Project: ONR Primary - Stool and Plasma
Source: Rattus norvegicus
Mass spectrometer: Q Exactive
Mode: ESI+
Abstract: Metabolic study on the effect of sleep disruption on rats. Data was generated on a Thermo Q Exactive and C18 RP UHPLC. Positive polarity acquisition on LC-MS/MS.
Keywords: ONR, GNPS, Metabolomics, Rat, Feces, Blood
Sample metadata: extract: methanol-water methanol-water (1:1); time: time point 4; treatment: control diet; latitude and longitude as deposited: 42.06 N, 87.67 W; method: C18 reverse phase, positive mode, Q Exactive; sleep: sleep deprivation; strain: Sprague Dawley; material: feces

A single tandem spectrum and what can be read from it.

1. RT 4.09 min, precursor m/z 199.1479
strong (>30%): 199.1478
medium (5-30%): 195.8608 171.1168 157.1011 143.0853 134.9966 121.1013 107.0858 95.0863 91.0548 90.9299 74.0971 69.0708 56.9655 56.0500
Composition C15H19+; not identified further. Possibly formed in the source. (p = 0.99)
